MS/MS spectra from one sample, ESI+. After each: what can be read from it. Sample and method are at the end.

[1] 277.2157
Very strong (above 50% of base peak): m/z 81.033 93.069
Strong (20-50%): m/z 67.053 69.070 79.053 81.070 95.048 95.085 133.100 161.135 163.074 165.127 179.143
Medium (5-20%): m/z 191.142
Fragments: 179.143 C12H19O+, 95.048 C6H7O+, 93.069 C7H9+, 81.033 C5H5O+. The ion is C18H29O2+. RT 12.1 min.

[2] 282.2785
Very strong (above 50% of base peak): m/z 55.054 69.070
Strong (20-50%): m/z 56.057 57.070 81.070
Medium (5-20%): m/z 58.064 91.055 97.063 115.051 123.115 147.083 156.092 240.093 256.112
Main product ions: 91.055 C7H7+, 81.070 C6H9+, 69.070 C5H9+, 58.064 C3H8N+, 57.070 C4H9+, 55.054 C4H7+. The ion is C18H36NO+. RT 12.7 min.

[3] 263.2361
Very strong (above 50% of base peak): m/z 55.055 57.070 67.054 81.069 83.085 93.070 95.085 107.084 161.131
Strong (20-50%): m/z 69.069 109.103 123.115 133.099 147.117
Peaks explained: 95.085 C7H11+, 83.085 C6H11+, 81.069 C6H9+. The ion is C18H31O+. RT 12.9 min.

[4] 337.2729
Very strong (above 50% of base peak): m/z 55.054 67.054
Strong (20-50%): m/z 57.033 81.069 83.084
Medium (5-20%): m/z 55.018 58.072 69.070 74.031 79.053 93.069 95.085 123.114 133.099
Fragment formulas: 81.069 C6H9+, 67.054 C5H7+, 55.054 C4H7+. The ion is C21H37O3+. RT 11.8 min.
Candidates for C21H36O3 [M+H]+, with the chance of each: oxiran-2-ylmethyl (9Z,12Z)-octadeca-9,12-dienoate, CCCCCC=CCC=CCCCCCCCC(=O)OCC1CO1, p=4% | 3-hexadec-15-enylidene-5-(hydroxymethyl)oxolan-2-one, C=CCCCCCCCCCCCCCC=C1CC(CO)OC1=O, p=4% | something else, p=92%

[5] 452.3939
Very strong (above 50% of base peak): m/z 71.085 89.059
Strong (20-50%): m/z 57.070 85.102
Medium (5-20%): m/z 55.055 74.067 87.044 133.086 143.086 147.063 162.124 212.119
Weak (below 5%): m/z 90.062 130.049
Main product ions: 85.102 C6H13+, 71.085 C5H11+, 57.070 C4H9+. C24H54NO6+; most likely C24H50O6 as [M+NH4]+. No structure assigned. RT 12.8 min.
Candidates for C24H50O6 [M+NH4]+, with the chance of each: CCCCCCCCCCCCCCOCCOCCOCCOCCOCCO, p=46% | something else, p=54%

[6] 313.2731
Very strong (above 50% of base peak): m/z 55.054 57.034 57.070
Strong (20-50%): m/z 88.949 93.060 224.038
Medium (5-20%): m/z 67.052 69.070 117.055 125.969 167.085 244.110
Main product ions: 69.070 C5H9+, 57.070 C4H9+, 57.034 C3H5O+, 55.054 C4H7+. The ion is C19H37O3+. RT 12.5 min.
Candidates for C19H36O3 [M+H]+, with the chance of each: Glycidyl Palmitate, CCCCCCCCCCCCCCCC(=O)OCC1CO1, p=9% | something else, p=91%

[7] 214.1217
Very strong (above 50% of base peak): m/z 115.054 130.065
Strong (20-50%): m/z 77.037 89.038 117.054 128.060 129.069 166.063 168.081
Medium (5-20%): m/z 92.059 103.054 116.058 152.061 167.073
Peaks explained: 130.065 C9H8N+, 115.054 C9H7+. The ion is C14H16NO+. RT 11.8 min.

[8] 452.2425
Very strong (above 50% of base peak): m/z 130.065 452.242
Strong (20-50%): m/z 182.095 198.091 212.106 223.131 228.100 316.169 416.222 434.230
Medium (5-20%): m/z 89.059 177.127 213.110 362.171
Fragment formulas: 316.169 C22H22NO+, 223.131 C13H19O3+, 212.106 C14H14NO+, 130.065 C9H8N+. Ion formula probably C27H34NO5+. RT 12.2 min.

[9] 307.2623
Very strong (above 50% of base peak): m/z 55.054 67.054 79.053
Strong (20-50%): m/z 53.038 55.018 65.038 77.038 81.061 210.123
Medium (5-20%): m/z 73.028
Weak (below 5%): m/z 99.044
Fragments: 79.053 C6H7+, 55.054 C4H7+. The ion is C20H35O2+. RT 12.9 min.

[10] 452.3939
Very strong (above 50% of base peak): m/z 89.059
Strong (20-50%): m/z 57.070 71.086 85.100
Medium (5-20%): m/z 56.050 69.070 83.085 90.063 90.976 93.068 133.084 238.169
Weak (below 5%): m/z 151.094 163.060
Fragments: 163.060 C6H11O5+, 83.085 C6H11+, 71.086 C5H11+, 69.070 C5H9+, 57.070 C4H9+. C24H54NO6+; most likely C24H50O6 as [M+NH4]+. No structure assigned. RT 12.8 min.
Candidates for C24H50O6 [M+NH4]+, with the chance of each: CCCCCCCCCCCCCCOCCOCCOCCOCCOCCO, p=46% | something else, p=54%

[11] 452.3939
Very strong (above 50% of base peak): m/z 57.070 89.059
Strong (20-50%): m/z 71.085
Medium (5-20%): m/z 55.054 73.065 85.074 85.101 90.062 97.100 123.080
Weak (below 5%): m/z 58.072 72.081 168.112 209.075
Fragments: 123.080 C8H11O+, 85.101 C6H13+, 73.065 C4H9O+, 71.085 C5H11+, 57.070 C4H9+, 55.054 C4H7+. C24H54NO6+; most likely C24H50O6 as [M+NH4]+. No structure assigned. RT 12.8 min.
Candidates for C24H50O6 [M+NH4]+, with the chance of each: CCCCCCCCCCCCCCOCCOCCOCCOCCOCCO, p=46% | something else, p=54%

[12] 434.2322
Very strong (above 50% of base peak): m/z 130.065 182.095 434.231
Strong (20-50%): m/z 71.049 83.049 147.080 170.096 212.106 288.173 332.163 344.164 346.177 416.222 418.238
Main product ions: 416.222 C27H30NO3+, 332.163 C22H22NO2+, 288.173 C21H22N+, 182.095 C13H12N+, 170.096 C12H12N+, 130.065 C9H8N+. The ion is C27H32NO4+. RT 12.2 min.

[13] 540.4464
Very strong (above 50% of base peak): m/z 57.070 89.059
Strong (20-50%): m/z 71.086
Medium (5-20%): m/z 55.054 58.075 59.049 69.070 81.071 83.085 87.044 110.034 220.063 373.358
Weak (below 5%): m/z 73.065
Assigned ions: 71.086 C5H11+, 59.049 C3H7O+, 57.070 C4H9+. C28H62NO8+; most likely C28H58O8 as [M+NH4]+. No structure assigned. RT 12.6 min.
Candidates for C28H58O8 [M+NH4]+, with the chance of each: CCCCCCCCCCCCCCOCCOCCOCCOCCOCCOCCOCCO, p=13% | CCCCCCCCCCOCC(C)OCC(C)OCC(C)OCC(C)OCCOCCOCCO (in silico), p=10% | CCCCCCCCCCCCOCC(C)OCC(C)OCCOCCOCCOCCOCCO, p=7% | something else, p=70%

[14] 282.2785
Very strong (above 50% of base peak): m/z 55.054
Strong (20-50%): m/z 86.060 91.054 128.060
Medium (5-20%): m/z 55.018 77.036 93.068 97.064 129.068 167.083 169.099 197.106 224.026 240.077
Assigned ions: 97.064 C6H9O+, 91.054 C7H7+, 86.060 C4H8NO+, 55.054 C4H7+. The ion is C18H36NO+. RT 12.7 min.

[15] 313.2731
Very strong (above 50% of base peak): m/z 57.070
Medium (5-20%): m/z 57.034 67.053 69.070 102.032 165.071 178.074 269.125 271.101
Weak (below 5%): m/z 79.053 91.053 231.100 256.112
Fragments: 69.070 C5H9+, 67.053 C5H7+, 57.070 C4H9+, 57.034 C3H5O+. The ion is C19H37O3+. RT 12.6 min.

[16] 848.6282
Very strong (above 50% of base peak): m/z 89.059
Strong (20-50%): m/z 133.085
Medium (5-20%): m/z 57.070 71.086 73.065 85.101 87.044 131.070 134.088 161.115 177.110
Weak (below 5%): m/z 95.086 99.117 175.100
Assigned ions: 133.085 C6H13O3+, 89.059 C4H9O2+, 57.070 C4H9+. C42H90NO15+; most likely C42H86O15 as [M+NH4]+. No structure assigned. RT 12.1 min.
Candidates for C42H86O15 [M+NH4]+, with the chance of each: CCCCCCCCCCCCCCOCCOCCOCCOCCOCCOCCOCCOCCOCCOCCOCCOCCOCCOCCO, p=30% | something else, p=70%

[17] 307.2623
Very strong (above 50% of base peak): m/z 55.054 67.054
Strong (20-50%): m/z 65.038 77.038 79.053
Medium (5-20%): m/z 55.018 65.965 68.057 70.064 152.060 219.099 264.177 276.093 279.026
The ion is C20H35O2+. RT 12.8 min.

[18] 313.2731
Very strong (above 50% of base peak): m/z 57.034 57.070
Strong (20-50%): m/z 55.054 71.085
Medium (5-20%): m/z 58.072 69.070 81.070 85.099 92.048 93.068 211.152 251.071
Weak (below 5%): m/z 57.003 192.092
Main product ions: 81.070 C6H9+, 71.085 C5H11+, 69.070 C5H9+, 57.070 C4H9+, 57.034 C3H5O+, 55.054 C4H7+. The ion is C19H37O3+. RT 12.5 min.

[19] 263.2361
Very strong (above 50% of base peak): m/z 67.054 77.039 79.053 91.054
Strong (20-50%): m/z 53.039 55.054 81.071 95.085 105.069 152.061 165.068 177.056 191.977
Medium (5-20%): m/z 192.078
Assigned ions: 91.054 C7H7+, 79.053 C6H7+, 67.054 C5H7+. The ion is C18H31O+. RT 11.8 min.

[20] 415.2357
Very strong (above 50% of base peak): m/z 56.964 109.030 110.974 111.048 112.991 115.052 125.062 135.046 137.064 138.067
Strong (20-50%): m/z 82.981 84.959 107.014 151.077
Not annotated. RT 12.5 min.

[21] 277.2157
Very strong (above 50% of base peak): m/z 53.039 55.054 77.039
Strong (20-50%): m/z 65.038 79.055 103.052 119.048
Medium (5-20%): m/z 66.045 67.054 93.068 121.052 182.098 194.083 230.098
Peaks explained: 77.039 C6H5+, 65.038 C5H5+, 55.054 C4H7+, 53.039 C4H5+. The ion is C18H29O2+. RT 12.1 min.

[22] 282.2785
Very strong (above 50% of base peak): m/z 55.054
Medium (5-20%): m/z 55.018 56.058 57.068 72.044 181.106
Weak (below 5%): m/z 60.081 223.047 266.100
Main product ions: 55.054 C4H7+, 55.018 C3H3O+. The ion is C18H36NO+. RT 12.8 min.

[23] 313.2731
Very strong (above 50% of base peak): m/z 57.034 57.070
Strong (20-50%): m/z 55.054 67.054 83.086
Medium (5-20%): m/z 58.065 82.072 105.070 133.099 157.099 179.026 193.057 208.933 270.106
Fragment formulas: 105.070 C8H9+, 83.086 C6H11+, 67.054 C5H7+, 57.070 C4H9+, 57.034 C3H5O+, 55.054 C4H7+. The ion is C19H37O3+. RT 12.6 min.

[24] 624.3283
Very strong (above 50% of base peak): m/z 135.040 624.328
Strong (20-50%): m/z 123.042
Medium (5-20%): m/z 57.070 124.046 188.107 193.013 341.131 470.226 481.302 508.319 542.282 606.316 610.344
Fragment formulas: 606.316 C33H42F2N7S+, 542.282 C31H34F2N7+, 193.013 C10H6FOS+, 57.070 C4H9+. The ion is best explained as C33H44F2N7OS+. RT 12.4 min.

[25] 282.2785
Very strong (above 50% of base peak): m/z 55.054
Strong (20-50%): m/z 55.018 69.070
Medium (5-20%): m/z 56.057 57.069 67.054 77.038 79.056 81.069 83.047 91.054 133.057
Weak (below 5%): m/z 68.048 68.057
Main product ions: 69.070 C5H9+, 55.054 C4H7+. The ion is C18H36NO+. RT 12.6 min.

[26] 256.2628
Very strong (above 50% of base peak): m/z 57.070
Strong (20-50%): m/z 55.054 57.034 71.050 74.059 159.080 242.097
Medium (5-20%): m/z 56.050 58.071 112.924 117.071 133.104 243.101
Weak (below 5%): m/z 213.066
Main product ions: 57.070 C4H9+, 57.034 C3H5O+, 55.054 C4H7+. The ion is C16H34NO+. RT 12.2 min.

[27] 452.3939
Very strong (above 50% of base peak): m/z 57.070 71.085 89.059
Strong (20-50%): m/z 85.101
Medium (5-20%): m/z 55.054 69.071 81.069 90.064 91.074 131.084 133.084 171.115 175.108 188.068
Assigned ions: 85.101 C6H13+, 71.085 C5H11+, 57.070 C4H9+. C24H54NO6+; most likely C24H50O6 as [M+NH4]+. No structure assigned. RT 12.9 min.
Candidates for C24H50O6 [M+NH4]+, with the chance of each: CCCCCCCCCCCCCCOCCOCCOCCOCCOCCO, p=46% | something else, p=54%

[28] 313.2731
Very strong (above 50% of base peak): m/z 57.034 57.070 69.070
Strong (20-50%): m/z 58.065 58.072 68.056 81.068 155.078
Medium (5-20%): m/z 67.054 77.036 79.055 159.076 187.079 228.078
Fragments: 79.055 C6H7+, 69.070 C5H9+, 67.054 C5H7+, 57.070 C4H9+, 57.034 C3H5O+. The ion is C19H37O3+. RT 12.6 min.

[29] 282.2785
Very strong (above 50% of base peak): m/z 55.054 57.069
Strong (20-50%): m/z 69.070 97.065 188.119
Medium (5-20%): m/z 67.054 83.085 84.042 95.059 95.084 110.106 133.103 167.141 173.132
Fragments: 97.065 C6H9O+, 83.085 C6H11+, 69.070 C5H9+, 67.054 C5H7+, 57.069 C4H9+, 55.054 C4H7+. The ion is C18H36NO+. RT 12.8 min.

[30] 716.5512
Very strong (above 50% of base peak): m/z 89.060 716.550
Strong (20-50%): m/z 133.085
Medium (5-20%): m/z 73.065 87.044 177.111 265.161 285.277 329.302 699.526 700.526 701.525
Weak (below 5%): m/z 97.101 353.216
Main product ions: 133.085 C6H13O3+, 89.060 C4H9O2+. C36H78NO12+; most likely C36H74O12 as [M+NH4]+. No structure assigned. RT 12.4 min.
Candidates for C36H74O12 [M+NH4]+, with the chance of each: CCCCCCCCCCCCCCOCCOCCOCCOCCOCCOCCOCCOCCOCCOCCOCCO, p=45% | something else, p=55%

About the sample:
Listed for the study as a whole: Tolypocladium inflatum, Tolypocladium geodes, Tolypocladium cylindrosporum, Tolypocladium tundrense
Mass spectrometer: 6545 Q-TOF LC/MS
Preparation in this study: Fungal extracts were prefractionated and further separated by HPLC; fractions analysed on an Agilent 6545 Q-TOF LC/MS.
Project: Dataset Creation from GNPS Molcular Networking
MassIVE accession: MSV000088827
